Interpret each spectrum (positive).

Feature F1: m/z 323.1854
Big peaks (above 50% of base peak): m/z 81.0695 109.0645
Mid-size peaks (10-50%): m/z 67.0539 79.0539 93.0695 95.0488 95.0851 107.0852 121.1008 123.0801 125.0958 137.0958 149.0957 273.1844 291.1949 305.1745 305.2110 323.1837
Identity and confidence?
Composition C18H27O5+; not identified further. (p = 1.00). It comes off at 7.4 min.
Peak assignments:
- 67.0539 C5H7+
- 79.0539 C6H7+
- 81.0695 C6H9+
- 93.0695 C7H9+
- 95.0488 C6H7O+
- 95.0851 C7H11+
- 107.0852 C8H11+
- 109.0645 C7H9O+
- 121.1008 C9H13+
- 123.0801 C8H11O+
- 125.0958 C8H13O+
- 137.0958 C9H13O+
- 149.0957 C10H13O+
- 305.1745 C18H25O4+ (loss of H2O)
- 323.1837 precursor

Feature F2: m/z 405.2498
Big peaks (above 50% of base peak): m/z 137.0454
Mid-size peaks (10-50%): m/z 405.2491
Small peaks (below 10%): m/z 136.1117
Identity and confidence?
Likely formula C21H32N4O4 ([M+H]+, ion C21H33N4O4+). (p = 0.94). It comes off at 7.5 min.
Peak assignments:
- 136.1117 C9H14N+
- 137.0454 C5H5N4O+
- 405.2491 precursor

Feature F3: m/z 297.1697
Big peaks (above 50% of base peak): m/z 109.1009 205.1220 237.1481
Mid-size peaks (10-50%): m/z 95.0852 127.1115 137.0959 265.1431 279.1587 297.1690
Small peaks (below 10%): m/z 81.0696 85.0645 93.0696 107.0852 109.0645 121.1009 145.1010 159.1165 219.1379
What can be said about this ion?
Composition C16H25O5+; not identified further. (p = 0.99). It comes off at 7.5 min.
Peak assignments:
- 81.0696 C6H9+
- 85.0645 C5H9O+
- 93.0696 C7H9+
- 95.0852 C7H11+
- 107.0852 C8H11+
- 109.0645 C7H9O+
- 109.1009 C8H13+
- 121.1009 C9H13+
- 127.1115 C8H15O+
- 137.0959 C9H13O+
- 145.1010 C11H13+
- 159.1165 C12H15+
- 205.1220 C13H17O2+ (loss of C3H8O3)
- 219.1379 C14H19O2+ (loss of C2H6O3)
- 237.1481 C14H21O3+ (loss of C2H4O2)
- 265.1431 C15H21O4+ (loss of CH4O)
- 279.1587 C16H23O4+ (loss of H2O)
- 297.1690 precursor

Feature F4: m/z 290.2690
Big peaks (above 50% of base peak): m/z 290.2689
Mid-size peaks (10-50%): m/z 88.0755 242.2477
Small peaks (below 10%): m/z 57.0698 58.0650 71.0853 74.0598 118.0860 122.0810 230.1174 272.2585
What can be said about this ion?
Composition C16H36NO3+; not identified further. Class: Organonitrogen compounds. (p = 0.99). It comes off at 7.5 min.
Peak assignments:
- 57.0698 C4H9+
- 58.0650 C3H8N+
- 71.0853 C5H11+
- 74.0598 C3H8NO+
- 88.0755 C4H10NO+
- 118.0860 C5H12NO2+
- 122.0810 C4H12NO3+
- 242.2477 C15H32NO+ (loss of CH4O2)
- 272.2585 C16H34NO2+ (loss of H2O)
- 290.2689 precursor

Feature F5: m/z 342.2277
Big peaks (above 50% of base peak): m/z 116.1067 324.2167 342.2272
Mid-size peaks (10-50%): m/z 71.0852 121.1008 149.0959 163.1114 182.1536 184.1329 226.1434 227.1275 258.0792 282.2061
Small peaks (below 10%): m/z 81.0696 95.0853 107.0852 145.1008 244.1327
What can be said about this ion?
Composition C18H32NO5+; not identified further. (p = 0.92). It comes off at 7.5 min.
Peak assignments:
- 71.0852 C5H11+
- 81.0696 C6H9+
- 95.0853 C7H11+
- 107.0852 C8H11+
- 116.1067 C6H14NO+
- 121.1008 C9H13+
- 145.1008 C11H13+
- 149.0959 C10H13O+
- 163.1114 C11H15O+
- 182.1536 C11H20NO+
- 184.1329 C10H18NO2+
- 226.1434 C12H20NO3+
- 227.1275 C12H19O4+
- 244.1327 C15H18NO2+ (loss of C3H14O3)
- 282.2061 C16H28NO3+ (loss of C2H4O2)
- 324.2167 C18H30NO4+ (loss of H2O)
- 342.2272 precursor

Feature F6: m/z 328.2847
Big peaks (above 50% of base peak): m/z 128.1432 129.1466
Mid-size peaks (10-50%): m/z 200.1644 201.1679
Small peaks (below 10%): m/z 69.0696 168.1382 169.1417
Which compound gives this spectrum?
Composition C19H38NO3+; not identified further. (p = 0.92). It comes off at 7.5 min.
Peak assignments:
- 69.0696 C5H9+
- 128.1432 C8H18N+
- 168.1382 C10H18NO+
- 200.1644 C11H22NO2+

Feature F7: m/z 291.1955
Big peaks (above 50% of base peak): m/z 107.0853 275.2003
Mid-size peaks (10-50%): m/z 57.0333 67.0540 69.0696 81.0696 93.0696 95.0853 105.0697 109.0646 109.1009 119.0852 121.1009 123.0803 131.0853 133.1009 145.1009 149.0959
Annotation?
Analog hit: FA 18:2;O3 | [M+H-2H2O]+ | delta -2.0157 | -H2. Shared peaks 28, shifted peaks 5. Ion formula C18H27O3+. Treat the relationship as a lead only. It comes off at 7.6 min.
Peak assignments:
- 67.0540 C5H7+
- 69.0696 C5H9+
- 81.0696 C6H9+
- 93.0696 C7H9+
- 95.0853 C7H11+
- 105.0697 C8H9+
- 107.0853 C8H11+
- 109.0646 C7H9O+
- 109.1009 C8H13+
- 119.0852 C9H11+
- 121.1009 C9H13+
- 123.0803 C8H11O+
- 131.0853 C10H11+
- 133.1009 C10H13+
- 145.1009 C11H13+
- 149.0959 C10H13O+

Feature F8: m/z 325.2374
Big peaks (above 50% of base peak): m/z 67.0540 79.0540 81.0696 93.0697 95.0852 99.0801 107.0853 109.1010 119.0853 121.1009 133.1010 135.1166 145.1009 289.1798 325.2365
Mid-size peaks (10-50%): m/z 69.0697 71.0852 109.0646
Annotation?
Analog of FA 18:2; mass difference +43.9898, +CO2. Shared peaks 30, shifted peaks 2. Formula C19H32O4, [M+H]+. The scaffold is a hypothesis. It comes off at 7.6 min.
Peak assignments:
- 67.0540 C5H7+
- 69.0697 C5H9+
- 71.0852 C5H11+
- 79.0540 C6H7+
- 81.0696 C6H9+
- 93.0697 C7H9+
- 95.0852 C7H11+
- 99.0801 C6H11O+
- 107.0853 C8H11+
- 109.0646 C7H9O+
- 109.1010 C8H13+
- 119.0853 C9H11+
- 121.1009 C9H13+
- 133.1010 C10H13+
- 135.1166 C10H15+
- 145.1009 C11H13+
- 325.2365 precursor

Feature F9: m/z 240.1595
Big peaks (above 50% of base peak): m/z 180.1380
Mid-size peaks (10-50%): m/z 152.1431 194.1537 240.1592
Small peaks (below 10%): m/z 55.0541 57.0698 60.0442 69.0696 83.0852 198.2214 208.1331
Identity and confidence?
Composition C13H22NO3+; not identified further. (p = 1.00). It comes off at 7.6 min.
Peak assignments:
- 55.0541 C4H7+
- 57.0698 C4H9+
- 60.0442 C2H6NO+
- 69.0696 C5H9+
- 83.0852 C6H11+
- 152.1431 C10H18N+ (loss of C3H4O3)
- 180.1380 C11H18NO+ (loss of C2H4O2)
- 194.1537 C12H20NO+ (loss of CH2O2)
- 208.1331 C12H18NO2+ (loss of CH4O)
- 240.1592 precursor

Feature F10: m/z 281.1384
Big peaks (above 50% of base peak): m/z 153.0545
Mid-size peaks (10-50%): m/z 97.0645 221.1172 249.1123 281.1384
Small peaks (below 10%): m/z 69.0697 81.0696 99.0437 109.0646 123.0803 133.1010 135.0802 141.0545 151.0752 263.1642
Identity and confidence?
Likely formula C15H20O5 ([M+H]+, ion C15H21O5+). (p = 0.84). It comes off at 7.6 min.
Peak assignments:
- 69.0697 C5H9+
- 81.0696 C6H9+
- 97.0645 C6H9O+
- 99.0437 C5H7O2+
- 109.0646 C7H9O+
- 123.0803 C8H11O+
- 133.1010 C10H13+
- 135.0802 C9H11O+
- 141.0545 C7H9O3+
- 151.0752 C9H11O2+
- 153.0545 C8H9O3+
- 221.1172 C13H17O3+ (loss of C2H4O2)
- 249.1123 C14H17O4+ (loss of CH4O)
- 281.1384 precursor

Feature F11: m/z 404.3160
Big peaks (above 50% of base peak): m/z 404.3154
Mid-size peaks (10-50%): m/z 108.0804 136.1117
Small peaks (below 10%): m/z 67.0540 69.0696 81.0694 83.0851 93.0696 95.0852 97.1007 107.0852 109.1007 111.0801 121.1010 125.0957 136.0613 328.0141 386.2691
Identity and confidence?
Likely formula C25H41NO3 ([M+H]+, ion C25H42NO3+). (p = 0.74). It comes off at 7.7 min.
Peak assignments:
- 67.0540 C5H7+
- 69.0696 C5H9+
- 81.0694 C6H9+
- 83.0851 C6H11+
- 93.0696 C7H9+
- 95.0852 C7H11+
- 97.1007 C7H13+
- 107.0852 C8H11+
- 108.0804 C7H10N+
- 109.1007 C8H13+
- 111.0801 C7H11O+
- 121.1010 C9H13+
- 125.0957 C8H13O+
- 136.1117 C9H14N+
- 404.3154 precursor

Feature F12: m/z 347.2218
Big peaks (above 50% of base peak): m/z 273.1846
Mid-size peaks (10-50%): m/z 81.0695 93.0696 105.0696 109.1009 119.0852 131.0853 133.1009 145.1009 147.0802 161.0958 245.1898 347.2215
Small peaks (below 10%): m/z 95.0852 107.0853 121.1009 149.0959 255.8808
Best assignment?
Composition C21H31O4+; not identified further. (p = 1.00). It comes off at 7.7 min.
Peak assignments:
- 81.0695 C6H9+
- 93.0696 C7H9+
- 95.0852 C7H11+
- 105.0696 C8H9+
- 107.0853 C8H11+
- 109.1009 C8H13+
- 119.0852 C9H11+
- 121.1009 C9H13+
- 131.0853 C10H11+
- 133.1009 C10H13+
- 145.1009 C11H13+
- 147.0802 C10H11O+
- 149.0959 C10H13O+
- 161.0958 C11H13O+
- 245.1898 C17H25O+
- 273.1846 C18H25O2+ (loss of C3H6O2)
- 347.2215 precursor

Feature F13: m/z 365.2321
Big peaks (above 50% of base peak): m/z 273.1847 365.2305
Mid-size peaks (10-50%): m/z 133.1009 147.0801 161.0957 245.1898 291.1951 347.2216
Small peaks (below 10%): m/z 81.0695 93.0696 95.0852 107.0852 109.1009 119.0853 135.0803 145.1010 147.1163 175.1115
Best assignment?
Composition C21H33O5+; not identified further. (p = 1.00). It comes off at 7.7 min.
Peak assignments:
- 81.0695 C6H9+
- 93.0696 C7H9+
- 95.0852 C7H11+
- 107.0852 C8H11+
- 109.1009 C8H13+
- 119.0853 C9H11+
- 133.1009 C10H13+
- 135.0803 C9H11O+
- 145.1010 C11H13+
- 147.0801 C10H11O+
- 147.1163 C11H15+
- 161.0957 C11H13O+
- 175.1115 C12H15O+
- 245.1898 C17H25O+
- 273.1847 C18H25O2+ (loss of C3H8O3)
- 291.1951 C18H27O3+ (loss of C3H6O2)
- 347.2216 C21H31O4+ (loss of H2O)
- 365.2305 precursor

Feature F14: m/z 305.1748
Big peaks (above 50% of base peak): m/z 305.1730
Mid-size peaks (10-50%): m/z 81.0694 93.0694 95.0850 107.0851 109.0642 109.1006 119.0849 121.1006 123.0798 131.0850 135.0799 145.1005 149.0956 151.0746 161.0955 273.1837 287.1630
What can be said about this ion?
Composition C18H25O4+; not identified further. (p = 1.00). It comes off at 7.7 min.
Peak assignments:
- 81.0694 C6H9+
- 93.0694 C7H9+
- 95.0850 C7H11+
- 107.0851 C8H11+
- 109.0642 C7H9O+
- 109.1006 C8H13+
- 119.0849 C9H11+
- 121.1006 C9H13+
- 123.0798 C8H11O+
- 131.0850 C10H11+
- 135.0799 C9H11O+
- 145.1005 C11H13+
- 149.0956 C10H13O+
- 151.0746 C9H11O2+
- 161.0955 C11H13O+
- 287.1630 C18H23O3+ (loss of H2O)
- 305.1730 precursor

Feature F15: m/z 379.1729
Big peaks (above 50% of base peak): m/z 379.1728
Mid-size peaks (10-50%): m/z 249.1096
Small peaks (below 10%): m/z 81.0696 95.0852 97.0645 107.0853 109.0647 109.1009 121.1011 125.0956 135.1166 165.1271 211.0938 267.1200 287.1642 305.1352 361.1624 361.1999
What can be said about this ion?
Likely formula C18H28O7 ([M+Na]+, ion C18H28NaO7+). (p = 0.98). It comes off at 7.7 min.
Peak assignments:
- 81.0696 C6H9+
- 95.0852 C7H11+
- 97.0645 C6H9O+
- 107.0853 C8H11+
- 109.0647 C7H9O+
- 109.1009 C8H13+
- 121.1011 C9H13+
- 125.0956 C8H13O+
- 135.1166 C10H15+
- 165.1271 C11H17O+
- 211.0938 C9H16NaO4+
- 249.1096 C12H18NaO4+
- 267.1200 C12H20NaO5+
- 287.1642 C18H23O3+ (loss of H5NaO4)
- 305.1352 C15H22NaO5+ (loss of C3H6O2)
- 361.1624 C18H26NaO6+ (loss of H2O)
- 379.1728 precursor

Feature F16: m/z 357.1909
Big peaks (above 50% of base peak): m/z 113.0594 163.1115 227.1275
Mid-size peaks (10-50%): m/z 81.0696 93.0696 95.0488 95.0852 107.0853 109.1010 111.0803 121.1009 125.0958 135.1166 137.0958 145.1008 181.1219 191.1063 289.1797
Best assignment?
Likely formula C18H28O7 ([M+H]+, ion C18H29O7+). (p = 0.76). It comes off at 7.7 min.
Peak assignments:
- 81.0696 C6H9+
- 93.0696 C7H9+
- 95.0488 C6H7O+
- 95.0852 C7H11+
- 107.0853 C8H11+
- 109.1010 C8H13+
- 111.0803 C7H11O+
- 113.0594 C6H9O2+
- 121.1009 C9H13+
- 125.0958 C8H13O+
- 135.1166 C10H15+
- 137.0958 C9H13O+
- 145.1008 C11H13+
- 163.1115 C11H15O+
- 181.1219 C11H17O2+
- 191.1063 C12H15O2+
- 227.1275 C12H19O4+

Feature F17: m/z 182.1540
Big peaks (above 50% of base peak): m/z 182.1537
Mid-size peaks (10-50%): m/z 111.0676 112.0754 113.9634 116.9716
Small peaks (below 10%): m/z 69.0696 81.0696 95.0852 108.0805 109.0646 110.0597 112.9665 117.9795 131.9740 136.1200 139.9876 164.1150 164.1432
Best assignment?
Likely formula C11H19NO ([M+H]+, ion C11H20NO+). (p = 0.94). It comes off at 7.8 min.
Peak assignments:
- 69.0696 C5H9+
- 81.0696 C6H9+
- 95.0852 C7H11+ (loss of C4H9NO)
- 108.0805 C7H10N+ (loss of C4H10O)
- 109.0646 C7H9O+ (loss of C4H11N)
- 110.0597 C6H8NO+ (loss of C5H12)
- 112.0754 C6H10NO+ (loss of C5H10)
- 164.1432 C11H18N+ (loss of H2O)
- 182.1537 precursor

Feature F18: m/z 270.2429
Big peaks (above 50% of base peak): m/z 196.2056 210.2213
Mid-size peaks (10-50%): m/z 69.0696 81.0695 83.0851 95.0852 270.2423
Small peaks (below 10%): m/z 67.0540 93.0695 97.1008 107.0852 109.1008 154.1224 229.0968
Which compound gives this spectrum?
Likely formula C16H31NO2 ([M+H]+, ion C16H32NO2+). (p = 0.93). It comes off at 7.8 min.
Peak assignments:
- 67.0540 C5H7+
- 69.0696 C5H9+
- 81.0695 C6H9+
- 83.0851 C6H11+
- 93.0695 C7H9+
- 95.0852 C7H11+
- 97.1008 C7H13+
- 107.0852 C8H11+
- 109.1008 C8H13+
- 154.1224 C9H16NO+
- 196.2056 C13H26N+ (loss of C3H6O2)
- 210.2213 C14H28N+ (loss of C2H4O2)
- 270.2423 precursor

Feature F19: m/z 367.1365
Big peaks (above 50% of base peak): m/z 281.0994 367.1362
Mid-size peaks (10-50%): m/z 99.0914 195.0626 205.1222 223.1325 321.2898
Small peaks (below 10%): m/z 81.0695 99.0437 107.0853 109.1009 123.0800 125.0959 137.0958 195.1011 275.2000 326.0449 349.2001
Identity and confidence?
Composition C16H24NaO8+; not identified further. (p = 0.97). It comes off at 7.8 min.
Peak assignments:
- 81.0695 C6H9+
- 99.0437 C5H7O2+
- 107.0853 C8H11+
- 109.1009 C8H13+
- 123.0800 C8H11O+
- 125.0959 C8H13O+
- 137.0958 C9H13O+
- 195.0626 C8H12NaO4+
- 195.1011 C11H15O3+
- 205.1222 C13H17O2+
- 223.1325 C13H19O3+
- 281.0994 C12H18NaO6+ (loss of C4H6O2)
- 367.1362 precursor

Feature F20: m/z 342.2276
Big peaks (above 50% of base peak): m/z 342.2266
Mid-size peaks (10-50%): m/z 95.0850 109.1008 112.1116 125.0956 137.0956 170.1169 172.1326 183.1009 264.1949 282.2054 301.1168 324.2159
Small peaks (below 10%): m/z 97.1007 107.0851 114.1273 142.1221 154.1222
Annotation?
Composition C18H32NO5+; not identified further. (p = 0.96). It comes off at 7.9 min.
Peak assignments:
- 95.0850 C7H11+
- 97.1007 C7H13+
- 107.0851 C8H11+
- 109.1008 C8H13+
- 112.1116 C7H14N+
- 114.1273 C7H16N+
- 125.0956 C8H13O+
- 137.0956 C9H13O+
- 142.1221 C8H16NO+
- 154.1222 C9H16NO+
- 170.1169 C9H16NO2+
- 172.1326 C9H18NO2+
- 183.1009 C10H15O3+
- 264.1949 C16H26NO2+ (loss of C2H6O3)
- 282.2054 C16H28NO3+ (loss of C2H4O2)
- 324.2159 C18H30NO4+ (loss of H2O)
- 342.2266 precursor

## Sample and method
Mass spectrometer: Orbitrap Fusion Lumos
Study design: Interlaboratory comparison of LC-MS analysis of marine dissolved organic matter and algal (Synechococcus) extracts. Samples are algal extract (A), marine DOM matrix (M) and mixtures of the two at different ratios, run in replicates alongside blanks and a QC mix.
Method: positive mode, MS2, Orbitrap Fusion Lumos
Material: algal extract
Study: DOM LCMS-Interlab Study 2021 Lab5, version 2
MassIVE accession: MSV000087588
